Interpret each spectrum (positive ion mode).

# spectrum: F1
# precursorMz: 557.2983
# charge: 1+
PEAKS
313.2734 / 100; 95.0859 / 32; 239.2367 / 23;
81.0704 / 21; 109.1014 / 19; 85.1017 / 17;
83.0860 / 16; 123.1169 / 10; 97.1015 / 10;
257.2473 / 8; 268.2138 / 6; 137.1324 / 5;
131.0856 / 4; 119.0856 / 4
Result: C25H49O11S+; most likely C25H48O11S as [M+H]+. No structure assigned. (p = 0.92). Eluted at 10.0 min.
Fragment ions: 313.2734 = C19H37O3+ | 257.2473 = C16H33O2+ | 239.2367 = C16H31O+ | 137.1324 = C10H17+ | 131.0856 = C10H11+ | 123.1169 = C9H15+ | 119.0856 = C9H11+ | 109.1014 = C8H13+ | 97.1015 = C7H13+ | 95.0859 = C7H11+ | 85.1017 = C6H13+ | 83.0860 = C6H11+ | 81.0704 = C6H9+

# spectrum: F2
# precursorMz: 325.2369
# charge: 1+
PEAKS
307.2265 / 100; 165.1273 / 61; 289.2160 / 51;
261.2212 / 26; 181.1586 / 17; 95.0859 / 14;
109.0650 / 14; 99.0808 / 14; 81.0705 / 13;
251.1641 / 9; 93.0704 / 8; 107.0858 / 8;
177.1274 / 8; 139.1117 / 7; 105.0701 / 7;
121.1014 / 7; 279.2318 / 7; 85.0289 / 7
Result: C19H33O4+; most likely C19H32O4 as [M+H]+. No structure assigned. (p = 0.94). Eluted at 10.0 min.
Fragment ions: 307.2265 = C19H31O3+ (loss of H2O) | 289.2160 = C19H29O2+ (loss of 2 H2O) | 279.2318 = C18H31O2+ (loss of CH2O2) | 261.2212 = C18H29O+ (loss of CH2O2 + H2O) | 251.1641 = C15H23O3+ (loss of C4H10O) | 181.1586 = C12H21O+ | 177.1274 = C12H17O+ | 165.1273 = C11H17O+ | 139.1117 = C9H15O+ | 109.0650 = C7H9O+ | 107.0858 = C8H11+ | 105.0701 = C8H9+ | 99.0808 = C6H11O+ | 95.0859 = C7H11+ | 93.0704 = C7H9+ | 85.0289 = C4H5O2+ | 81.0705 = C6H9+

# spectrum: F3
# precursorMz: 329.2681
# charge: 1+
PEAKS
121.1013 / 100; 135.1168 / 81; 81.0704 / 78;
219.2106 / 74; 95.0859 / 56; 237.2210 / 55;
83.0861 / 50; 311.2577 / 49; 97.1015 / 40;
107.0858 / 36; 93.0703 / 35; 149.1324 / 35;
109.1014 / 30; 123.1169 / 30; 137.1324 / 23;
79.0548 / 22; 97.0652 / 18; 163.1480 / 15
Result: Composition C19H37O4+; not identified further. Likely class: Glycerolipids. (p = 1.00). Eluted at 10.1 min.
Fragment ions: 311.2577 = C19H35O3+ (loss of H2O) | 237.2210 = C16H29O+ (loss of C3H8O3) | 219.2106 = C16H27+ | 163.1480 = C12H19+ | 149.1324 = C11H17+ | 137.1324 = C10H17+ | 135.1168 = C10H15+ | 123.1169 = C9H15+ | 109.1014 = C8H13+ | 107.0858 = C8H11+ | 97.1015 = C7H13+ | 97.0652 = C6H9O+ | 95.0859 = C7H11+ | 93.0703 = C7H9+ | 83.0861 = C6H11+ | 81.0704 = C6H9+ | 79.0548 = C6H7+

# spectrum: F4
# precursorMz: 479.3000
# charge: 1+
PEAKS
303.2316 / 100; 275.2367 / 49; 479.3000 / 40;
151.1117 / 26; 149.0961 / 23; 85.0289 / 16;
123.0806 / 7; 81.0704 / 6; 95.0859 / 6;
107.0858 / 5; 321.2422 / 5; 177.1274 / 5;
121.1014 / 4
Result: Composition C27H43O7+; not identified further. (p = 0.94). Eluted at 10.2 min.
Fragment ions: 479.3000 = C27H43O7+ precursor | 321.2422 = C20H33O3+ | 303.2316 = C20H31O2+ | 275.2367 = C19H31O+ | 177.1274 = C12H17O+ | 151.1117 = C10H15O+ | 149.0961 = C10H13O+ | 123.0806 = C8H11O+ | 107.0858 = C8H11+ | 95.0859 = C7H11+ | 85.0289 = C4H5O2+ | 81.0704 = C6H9+

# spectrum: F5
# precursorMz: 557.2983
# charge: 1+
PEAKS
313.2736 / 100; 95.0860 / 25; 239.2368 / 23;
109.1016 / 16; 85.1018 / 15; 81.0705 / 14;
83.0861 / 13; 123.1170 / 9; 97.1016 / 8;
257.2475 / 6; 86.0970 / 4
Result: C25H49O11S+; most likely C25H48O11S as [M+H]+. No structure assigned. (p = 0.95). Eluted at 10.2 min.
Fragment ions: 313.2736 = C19H37O3+ | 257.2475 = C16H33O2+ | 239.2368 = C16H31O+ | 123.1170 = C9H15+ | 109.1016 = C8H13+ | 97.1016 = C7H13+ | 95.0860 = C7H11+ | 85.1018 = C6H13+ | 83.0861 = C6H11+ | 81.0705 = C6H9+

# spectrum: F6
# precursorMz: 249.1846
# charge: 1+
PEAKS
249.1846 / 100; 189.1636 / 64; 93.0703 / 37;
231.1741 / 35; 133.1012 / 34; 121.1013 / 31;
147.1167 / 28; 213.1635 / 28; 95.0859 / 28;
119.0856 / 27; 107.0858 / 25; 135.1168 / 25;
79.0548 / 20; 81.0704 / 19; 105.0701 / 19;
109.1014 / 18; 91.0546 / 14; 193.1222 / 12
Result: Composition C16H25O2+; not identified further. May be an in-source fragment. (p = 1.00). Eluted at 10.3 min.
Fragment ions: 249.1846 = C16H25O2+ precursor | 231.1741 = C16H23O+ (loss of H2O) | 213.1635 = C16H21+ (loss of 2 H2O) | 193.1222 = C12H17O2+ (loss of C4H8) | 189.1636 = C14H21+ (loss of C2H4O2) | 147.1167 = C11H15+ | 135.1168 = C10H15+ | 119.0856 = C9H11+ | 109.1014 = C8H13+ | 107.0858 = C8H11+ | 105.0701 = C8H9+ | 95.0859 = C7H11+ | 93.0703 = C7H9+ | 91.0546 = C7H7+ | 81.0704 = C6H9+ | 79.0548 = C6H7+

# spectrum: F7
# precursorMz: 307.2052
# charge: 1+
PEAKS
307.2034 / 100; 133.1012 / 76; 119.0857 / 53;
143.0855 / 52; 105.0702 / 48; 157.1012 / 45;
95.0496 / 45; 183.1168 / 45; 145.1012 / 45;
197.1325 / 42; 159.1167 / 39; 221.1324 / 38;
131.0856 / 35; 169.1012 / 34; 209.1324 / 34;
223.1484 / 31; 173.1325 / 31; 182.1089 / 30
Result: Not annotated. Eluted at 10.4 min.

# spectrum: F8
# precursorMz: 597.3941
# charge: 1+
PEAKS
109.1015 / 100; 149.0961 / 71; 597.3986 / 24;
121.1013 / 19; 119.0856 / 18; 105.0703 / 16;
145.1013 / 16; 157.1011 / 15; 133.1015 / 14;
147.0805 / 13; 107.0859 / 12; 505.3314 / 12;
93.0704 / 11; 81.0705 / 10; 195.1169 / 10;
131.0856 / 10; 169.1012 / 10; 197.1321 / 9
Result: Composition C40H53O4+; not identified further. Likely class: Prenol lipids. (p = 1.00). Eluted at 10.5 min.
Fragment ions: 597.3986 = C40H53O4+ precursor | 505.3314 = C33H45O4+ (loss of C7H8) | 197.1321 = C15H17+ | 195.1169 = C15H15+ | 169.1012 = C13H13+ | 157.1011 = C12H13+ | 149.0961 = C10H13O+ | 147.0805 = C10H11O+ | 145.1013 = C11H13+ | 131.0856 = C10H11+ | 119.0856 = C9H11+ | 109.1015 = C8H13+ | 107.0859 = C8H11+ | 105.0703 = C8H9+ | 93.0704 = C7H9+ | 81.0705 = C6H9+

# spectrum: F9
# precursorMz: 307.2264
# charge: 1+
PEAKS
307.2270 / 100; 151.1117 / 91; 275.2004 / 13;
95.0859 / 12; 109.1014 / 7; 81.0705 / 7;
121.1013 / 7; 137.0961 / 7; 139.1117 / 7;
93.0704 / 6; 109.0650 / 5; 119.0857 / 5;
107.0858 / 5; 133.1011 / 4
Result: Composition C19H31O3+; not identified further. (p = 1.00). Eluted at 10.5 min.
Fragment ions: 307.2270 = C19H31O3+ precursor | 275.2004 = C18H27O2+ (loss of CH4O) | 151.1117 = C10H15O+ | 139.1117 = C9H15O+ | 137.0961 = C9H13O+ | 119.0857 = C9H11+ | 109.1014 = C8H13+ | 109.0650 = C7H9O+ | 107.0858 = C8H11+ | 95.0859 = C7H11+ | 93.0704 = C7H9+ | 81.0705 = C6H9+

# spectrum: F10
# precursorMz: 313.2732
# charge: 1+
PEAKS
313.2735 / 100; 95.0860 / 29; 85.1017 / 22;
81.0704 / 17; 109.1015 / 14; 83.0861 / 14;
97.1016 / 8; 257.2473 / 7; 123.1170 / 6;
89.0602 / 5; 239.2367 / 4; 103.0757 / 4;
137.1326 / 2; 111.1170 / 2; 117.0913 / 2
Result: Composition C19H37O3+; not identified further. (p = 1.00). Eluted at 10.5 min.
Fragment ions: 313.2735 = C19H37O3+ precursor | 257.2473 = C16H33O2+ (loss of C3H4O) | 239.2367 = C16H31O+ (loss of C3H6O2) | 137.1326 = C10H17+ | 123.1170 = C9H15+ | 117.0913 = C6H13O2+ | 111.1170 = C8H15+ | 109.1015 = C8H13+ | 103.0757 = C5H11O2+ | 97.1016 = C7H13+ | 95.0860 = C7H11+ | 85.1017 = C6H13+ | 83.0861 = C6H11+ | 81.0704 = C6H9+

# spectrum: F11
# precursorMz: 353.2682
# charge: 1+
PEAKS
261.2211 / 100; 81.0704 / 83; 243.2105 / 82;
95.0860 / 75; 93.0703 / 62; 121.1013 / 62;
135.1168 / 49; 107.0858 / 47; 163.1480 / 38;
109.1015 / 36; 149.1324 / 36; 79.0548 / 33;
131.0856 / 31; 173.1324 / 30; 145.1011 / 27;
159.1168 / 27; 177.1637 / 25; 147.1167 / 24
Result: Lipid MG 18:3 (C21H36O4, [M+H]+); chains and positions are not fixed. (p = 0.92). Eluted at 10.6 min.
Fragment ions: 261.2211 = C18H29O+ (loss of C3H8O3) | 243.2105 = C18H27+ | 177.1637 = C13H21+ | 173.1324 = C13H17+ | 163.1480 = C12H19+ | 159.1168 = C12H15+ | 149.1324 = C11H17+ | 147.1167 = C11H15+ | 145.1011 = C11H13+ | 135.1168 = C10H15+ | 131.0856 = C10H11+ | 109.1015 = C8H13+ | 107.0858 = C8H11+ | 95.0860 = C7H11+ | 93.0703 = C7H9+ | 81.0704 = C6H9+ | 79.0548 = C6H7+

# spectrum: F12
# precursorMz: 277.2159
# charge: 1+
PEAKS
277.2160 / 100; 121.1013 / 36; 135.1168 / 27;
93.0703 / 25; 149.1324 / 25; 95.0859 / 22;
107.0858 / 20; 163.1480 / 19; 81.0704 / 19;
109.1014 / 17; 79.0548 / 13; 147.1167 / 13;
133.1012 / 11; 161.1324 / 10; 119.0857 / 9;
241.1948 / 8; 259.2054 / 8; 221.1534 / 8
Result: Composition C18H29O2+; not identified further. (p = 1.00). Eluted at 10.6 min.
Fragment ions: 277.2160 = C18H29O2+ precursor | 259.2054 = C18H27O+ (loss of H2O) | 241.1948 = C18H25+ (loss of 2 H2O) | 221.1534 = C14H21O2+ (loss of C4H8) | 163.1480 = C12H19+ | 161.1324 = C12H17+ | 149.1324 = C11H17+ | 147.1167 = C11H15+ | 135.1168 = C10H15+ | 119.0857 = C9H11+ | 109.1014 = C8H13+ | 107.0858 = C8H11+ | 95.0859 = C7H11+ | 93.0703 = C7H9+ | 81.0704 = C6H9+ | 79.0548 = C6H7+

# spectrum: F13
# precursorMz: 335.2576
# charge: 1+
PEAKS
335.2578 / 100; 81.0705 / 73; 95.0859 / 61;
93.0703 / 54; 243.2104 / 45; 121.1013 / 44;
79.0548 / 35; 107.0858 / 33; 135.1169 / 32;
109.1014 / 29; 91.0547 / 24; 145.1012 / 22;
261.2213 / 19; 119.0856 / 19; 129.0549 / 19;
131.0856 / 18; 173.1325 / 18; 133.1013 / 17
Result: Composition C21H35O3+; not identified further. (p = 1.00). Eluted at 10.7 min.
Fragment ions: 335.2578 = C21H35O3+ precursor | 261.2213 = C18H29O+ (loss of C3H6O2) | 243.2104 = C18H27+ (loss of C3H8O3) | 173.1325 = C13H17+ | 145.1012 = C11H13+ | 135.1169 = C10H15+ | 131.0856 = C10H11+ | 129.0549 = C6H9O3+ | 119.0856 = C9H11+ | 109.1014 = C8H13+ | 107.0858 = C8H11+ | 95.0859 = C7H11+ | 93.0703 = C7H9+ | 91.0547 = C7H7+ | 81.0705 = C6H9+ | 79.0548 = C6H7+

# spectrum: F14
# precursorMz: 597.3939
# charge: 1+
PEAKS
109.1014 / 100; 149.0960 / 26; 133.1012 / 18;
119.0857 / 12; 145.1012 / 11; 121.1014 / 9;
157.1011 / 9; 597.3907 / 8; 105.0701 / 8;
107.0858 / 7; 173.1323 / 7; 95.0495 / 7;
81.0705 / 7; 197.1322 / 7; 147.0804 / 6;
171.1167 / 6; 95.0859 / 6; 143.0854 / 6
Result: Composition C40H53O4+; not identified further. (p = 1.00). Eluted at 10.7 min.
Fragment ions: 597.3907 = C40H53O4+ precursor | 197.1322 = C15H17+ | 173.1323 = C13H17+ | 171.1167 = C13H15+ | 157.1011 = C12H13+ | 149.0960 = C10H13O+ | 147.0804 = C10H11O+ | 145.1012 = C11H13+ | 143.0854 = C11H11+ | 119.0857 = C9H11+ | 109.1014 = C8H13+ | 107.0858 = C8H11+ | 105.0701 = C8H9+ | 95.0859 = C7H11+ | 95.0495 = C6H7O+ | 81.0705 = C6H9+

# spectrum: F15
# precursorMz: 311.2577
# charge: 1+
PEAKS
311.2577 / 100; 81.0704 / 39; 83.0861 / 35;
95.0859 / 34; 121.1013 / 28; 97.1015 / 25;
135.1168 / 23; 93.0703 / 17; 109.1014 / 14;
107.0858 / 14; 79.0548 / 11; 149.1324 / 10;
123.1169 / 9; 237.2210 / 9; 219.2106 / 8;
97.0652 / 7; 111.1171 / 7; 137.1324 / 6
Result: Composition C19H35O3+; not identified further. (p = 1.00). Eluted at 10.7 min.
Fragment ions: 311.2577 = C19H35O3+ precursor | 237.2210 = C16H29O+ (loss of C3H6O2) | 219.2106 = C16H27+ (loss of C3H8O3) | 149.1324 = C11H17+ | 137.1324 = C10H17+ | 135.1168 = C10H15+ | 123.1169 = C9H15+ | 111.1171 = C8H15+ | 109.1014 = C8H13+ | 107.0858 = C8H11+ | 97.1015 = C7H13+ | 97.0652 = C6H9O+ | 95.0859 = C7H11+ | 93.0703 = C7H9+ | 83.0861 = C6H11+ | 81.0704 = C6H9+ | 79.0548 = C6H7+

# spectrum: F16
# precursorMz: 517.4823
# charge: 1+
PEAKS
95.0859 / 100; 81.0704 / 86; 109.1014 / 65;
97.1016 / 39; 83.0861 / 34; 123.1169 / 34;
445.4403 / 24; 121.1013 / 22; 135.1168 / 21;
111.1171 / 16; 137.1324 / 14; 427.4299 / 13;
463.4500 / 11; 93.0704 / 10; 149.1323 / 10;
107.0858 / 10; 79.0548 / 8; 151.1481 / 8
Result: C31H65O5+; most likely C31H64O5 as [M+H]+. No structure assigned. (p = 0.97). Eluted at 10.9 min.
Fragment ions: 445.4403 = C31H57O+ (loss of H8O4) | 427.4299 = C31H55+ (loss of H10O5) | 151.1481 = C11H19+ | 149.1323 = C11H17+ | 137.1324 = C10H17+ | 135.1168 = C10H15+ | 123.1169 = C9H15+ | 111.1171 = C8H15+ | 109.1014 = C8H13+ | 107.0858 = C8H11+ | 97.1016 = C7H13+ | 95.0859 = C7H11+ | 93.0704 = C7H9+ | 83.0861 = C6H11+ | 81.0704 = C6H9+ | 79.0548 = C6H7+

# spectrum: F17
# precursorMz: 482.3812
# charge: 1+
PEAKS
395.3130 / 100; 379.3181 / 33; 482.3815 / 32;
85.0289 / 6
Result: Not annotated. Eluted at 10.9 min.

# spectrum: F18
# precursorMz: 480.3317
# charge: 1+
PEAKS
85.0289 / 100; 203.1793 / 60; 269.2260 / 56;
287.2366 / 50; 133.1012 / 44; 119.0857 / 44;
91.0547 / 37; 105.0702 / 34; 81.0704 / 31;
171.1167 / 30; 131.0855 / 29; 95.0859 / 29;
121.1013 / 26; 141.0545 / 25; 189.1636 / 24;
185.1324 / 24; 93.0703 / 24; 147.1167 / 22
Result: Composition C27H46NO6+; not identified further. (p = 0.99). Eluted at 10.9 min.
Fragment ions: 287.2366 = C20H31O+ | 269.2260 = C20H29+ | 203.1793 = C15H23+ | 189.1636 = C14H21+ | 185.1324 = C14H17+ | 171.1167 = C13H15+ | 147.1167 = C11H15+ | 141.0545 = C7H9O3+ | 131.0855 = C10H11+ | 119.0857 = C9H11+ | 105.0702 = C8H9+ | 95.0859 = C7H11+ | 93.0703 = C7H9+ | 91.0547 = C7H7+ | 85.0289 = C4H5O2+ | 81.0704 = C6H9+

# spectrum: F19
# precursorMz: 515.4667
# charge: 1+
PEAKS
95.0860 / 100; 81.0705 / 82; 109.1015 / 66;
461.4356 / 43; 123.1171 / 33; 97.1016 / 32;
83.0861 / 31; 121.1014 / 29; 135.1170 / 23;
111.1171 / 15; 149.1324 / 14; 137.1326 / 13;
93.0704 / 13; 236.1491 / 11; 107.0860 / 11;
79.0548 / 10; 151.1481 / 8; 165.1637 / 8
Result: C31H63O5+; most likely C31H62O5 as [M+H]+. No structure assigned. (p = 0.97). Eluted at 10.9 min.
Fragment ions: 461.4356 = C31H57O2+ (loss of 3 H2O) | 165.1637 = C12H21+ | 151.1481 = C11H19+ | 149.1324 = C11H17+ | 137.1326 = C10H17+ | 135.1170 = C10H15+ | 123.1171 = C9H15+ | 111.1171 = C8H15+ | 109.1015 = C8H13+ | 107.0860 = C8H11+ | 97.1016 = C7H13+ | 95.0860 = C7H11+ | 93.0704 = C7H9+ | 83.0861 = C6H11+ | 81.0705 = C6H9+ | 79.0548 = C6H7+
Chance of each structure for C31H62O5 [M+H]+: 2-[2,2,3,3-tetrakis(2-hydroxyethyl)cyclohenicosyl]ethanol, OCCC1CCCCCCCCCCCCCCCCCCC(CCO)(CCO)C1(CCO)CCO 14% | [2,2,3,3-tetrakis(hydroxymethyl)cyclohexacosyl]methanol, OCC1CCCCCCCCCCCCCCCCCCCCCCCC(CO)(CO)C1(CO)CO 6% | not listed 80%

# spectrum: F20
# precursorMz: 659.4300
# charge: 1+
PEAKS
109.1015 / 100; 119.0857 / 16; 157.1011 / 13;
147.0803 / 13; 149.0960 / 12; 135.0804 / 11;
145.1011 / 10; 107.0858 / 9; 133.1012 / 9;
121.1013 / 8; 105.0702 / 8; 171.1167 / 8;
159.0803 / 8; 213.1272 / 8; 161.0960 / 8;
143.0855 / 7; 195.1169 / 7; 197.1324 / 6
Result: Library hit: Fucoxanthin; C42H58O6; [M+H]+; CC(=O)OC1CC(C)(C)C(=C=CC(C)=CC=CC(C)=CC=CC=C(C)C=CC=C(C)C(=O)CC23OC2(C)CC(O)CC3(C)C)C(C)(O)C1. Eluted at 10.9 min.
Fragment ions: 213.1272 = C15H17O+ | 197.1324 = C15H17+ | 195.1169 = C15H15+ | 171.1167 = C13H15+ | 161.0960 = C11H13O+ | 159.0803 = C11H11O+ | 157.1011 = C12H13+ | 149.0960 = C10H13O+ | 147.0803 = C10H11O+ | 145.1011 = C11H13+ | 143.0855 = C11H11+ | 135.0804 = C9H11O+ | 119.0857 = C9H11+ | 109.1015 = C8H13+ | 107.0858 = C8H11+ | 105.0702 = C8H9+

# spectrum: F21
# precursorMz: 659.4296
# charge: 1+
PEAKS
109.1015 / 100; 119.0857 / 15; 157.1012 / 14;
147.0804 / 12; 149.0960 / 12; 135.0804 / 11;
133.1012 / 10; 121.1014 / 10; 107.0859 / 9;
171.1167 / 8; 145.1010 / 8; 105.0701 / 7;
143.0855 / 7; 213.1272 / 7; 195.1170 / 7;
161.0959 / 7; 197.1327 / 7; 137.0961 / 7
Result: C42H58O6, seen as [M+H]+. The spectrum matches Fucoxanthin, C(=CC=C(C)C=CC=C(C)C(=O)CC12OC1(C)CC(O)CC2(C)C)C=C(C)C=CC=C(C)C=C=C1C(C)(C)CC(OC(C)=O)CC1(C)O (MSI level 2). Eluted at 11.0 min.
Fragment ions: 213.1272 = C15H17O+ | 197.1327 = C15H17+ | 195.1170 = C15H15+ | 171.1167 = C13H15+ | 161.0959 = C11H13O+ | 157.1012 = C12H13+ | 149.0960 = C10H13O+ | 147.0804 = C10H11O+ | 145.1010 = C11H13+ | 143.0855 = C11H11+ | 137.0961 = C9H13O+ | 135.0804 = C9H11O+ | 119.0857 = C9H11+ | 109.1015 = C8H13+ | 107.0859 = C8H11+ | 105.0701 = C8H9+

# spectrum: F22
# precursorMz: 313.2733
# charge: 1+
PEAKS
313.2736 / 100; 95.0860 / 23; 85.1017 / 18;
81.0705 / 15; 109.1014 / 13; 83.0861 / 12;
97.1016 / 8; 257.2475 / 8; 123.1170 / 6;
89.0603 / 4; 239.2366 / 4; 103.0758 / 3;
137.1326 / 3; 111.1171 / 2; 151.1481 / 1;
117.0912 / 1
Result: Composition C19H37O3+; not identified further. (p = 1.00). Eluted at 11.1 min.
Fragment ions: 313.2736 = C19H37O3+ precursor | 257.2475 = C16H33O2+ (loss of C3H4O) | 239.2366 = C16H31O+ (loss of C3H6O2) | 151.1481 = C11H19+ | 137.1326 = C10H17+ | 123.1170 = C9H15+ | 117.0912 = C6H13O2+ | 111.1171 = C8H15+ | 109.1014 = C8H13+ | 103.0758 = C5H11O2+ | 97.1016 = C7H13+ | 95.0860 = C7H11+ | 85.1017 = C6H13+ | 83.0861 = C6H11+ | 81.0705 = C6H9+

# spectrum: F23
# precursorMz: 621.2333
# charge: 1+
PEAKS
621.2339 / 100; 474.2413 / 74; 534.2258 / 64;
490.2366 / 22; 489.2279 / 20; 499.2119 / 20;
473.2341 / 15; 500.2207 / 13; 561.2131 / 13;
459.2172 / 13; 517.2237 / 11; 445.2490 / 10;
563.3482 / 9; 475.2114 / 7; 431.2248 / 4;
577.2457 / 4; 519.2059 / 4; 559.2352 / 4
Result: Not annotated. Eluted at 11.1 min.

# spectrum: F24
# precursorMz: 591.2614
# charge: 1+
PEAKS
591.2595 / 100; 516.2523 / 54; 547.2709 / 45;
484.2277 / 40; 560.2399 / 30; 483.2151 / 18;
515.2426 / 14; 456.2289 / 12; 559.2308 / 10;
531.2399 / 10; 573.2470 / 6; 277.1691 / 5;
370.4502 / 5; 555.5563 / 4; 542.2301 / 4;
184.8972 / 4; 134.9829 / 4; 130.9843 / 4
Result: No annotation. Eluted at 11.1 min.

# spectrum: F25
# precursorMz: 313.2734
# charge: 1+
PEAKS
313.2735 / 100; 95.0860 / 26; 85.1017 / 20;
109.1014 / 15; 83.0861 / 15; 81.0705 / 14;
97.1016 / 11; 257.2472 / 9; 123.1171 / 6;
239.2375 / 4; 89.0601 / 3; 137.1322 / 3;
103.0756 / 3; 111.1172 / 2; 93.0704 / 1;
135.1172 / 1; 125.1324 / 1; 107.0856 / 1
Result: Composition C19H37O3+; not identified further. (p = 1.00). Eluted at 11.2 min.
Fragment ions: 313.2735 = C19H37O3+ precursor | 257.2472 = C16H33O2+ (loss of C3H4O) | 239.2375 = C16H31O+ (loss of C3H6O2) | 137.1322 = C10H17+ | 135.1172 = C10H15+ | 125.1324 = C9H17+ | 123.1171 = C9H15+ | 111.1172 = C8H15+ | 109.1014 = C8H13+ | 107.0856 = C8H11+ | 103.0756 = C5H11O2+ | 97.1016 = C7H13+ | 95.0860 = C7H11+ | 93.0704 = C7H9+ | 85.1017 = C6H13+ | 83.0861 = C6H11+ | 81.0705 = C6H9+

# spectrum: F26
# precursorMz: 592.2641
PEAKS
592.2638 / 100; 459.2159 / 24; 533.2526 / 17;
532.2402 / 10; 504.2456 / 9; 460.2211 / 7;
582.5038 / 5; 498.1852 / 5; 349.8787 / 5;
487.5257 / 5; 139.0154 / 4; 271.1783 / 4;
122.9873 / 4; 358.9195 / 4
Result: Not annotated. Eluted at 11.2 min.

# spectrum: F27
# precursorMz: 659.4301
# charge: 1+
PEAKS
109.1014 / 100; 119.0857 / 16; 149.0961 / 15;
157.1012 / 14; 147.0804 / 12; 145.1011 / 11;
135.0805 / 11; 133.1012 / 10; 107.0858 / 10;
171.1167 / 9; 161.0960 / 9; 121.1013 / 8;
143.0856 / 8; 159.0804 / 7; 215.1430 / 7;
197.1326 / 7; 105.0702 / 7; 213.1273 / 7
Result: [M+H]+ of Fucoxanthin (C42H58O6); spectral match. CC(=O)OC1CC(C)(C)C(=C=CC(C)=CC=CC(C)=CC=CC=C(C)C=CC=C(C)C(=O)CC23OC2(C)CC(O)CC3(C)C)C(C)(O)C1. Eluted at 11.2 min.
Fragment ions: 215.1430 = C15H19O+ | 213.1273 = C15H17O+ | 197.1326 = C15H17+ | 171.1167 = C13H15+ | 161.0960 = C11H13O+ | 159.0804 = C11H11O+ | 157.1012 = C12H13+ | 149.0961 = C10H13O+ | 147.0804 = C10H11O+ | 145.1011 = C11H13+ | 143.0856 = C11H11+ | 135.0805 = C9H11O+ | 119.0857 = C9H11+ | 109.1014 = C8H13+ | 107.0858 = C8H11+ | 105.0702 = C8H9+

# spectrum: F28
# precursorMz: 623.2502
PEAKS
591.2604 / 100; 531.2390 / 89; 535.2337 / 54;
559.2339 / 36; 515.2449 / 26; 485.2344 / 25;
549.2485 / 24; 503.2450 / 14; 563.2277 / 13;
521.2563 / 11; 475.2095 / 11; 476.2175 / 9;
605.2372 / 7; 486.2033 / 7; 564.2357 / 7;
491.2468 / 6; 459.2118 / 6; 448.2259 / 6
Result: Unassigned. Eluted at 11.3 min.

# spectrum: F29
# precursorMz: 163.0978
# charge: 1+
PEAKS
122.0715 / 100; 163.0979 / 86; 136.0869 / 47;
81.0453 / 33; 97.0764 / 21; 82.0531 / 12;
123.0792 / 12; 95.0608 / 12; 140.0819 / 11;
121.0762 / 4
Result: Composition C8H11N4+; not identified further. (p = 1.00). Eluted at 11.5 min.
Fragment ions: 163.0979 = C8H11N4+ precursor | 136.0869 = C7H10N3+ (loss of HCN) | 123.0792 = C6H9N3+• | 122.0715 = C6H8N3+ (loss of C2H3N) | 121.0762 = C7H9N2+ (loss of CH2N2) | 97.0764 = C5H9N2+ (loss of C3H2N2) | 95.0608 = C5H7N2+ (loss of C3H4N2) | 81.0453 = C4H5N2+ (loss of C4H6N2)

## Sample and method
Source given for the study: environmental samples
Mass spectrometer: Q Exactive
Preparation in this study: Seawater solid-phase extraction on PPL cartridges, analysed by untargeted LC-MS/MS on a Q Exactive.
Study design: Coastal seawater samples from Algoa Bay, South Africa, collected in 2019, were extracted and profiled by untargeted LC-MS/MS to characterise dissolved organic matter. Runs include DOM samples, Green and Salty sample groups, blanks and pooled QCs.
Extract: PPL solid-phase extraction
Material: coastal sea water DOM
Project: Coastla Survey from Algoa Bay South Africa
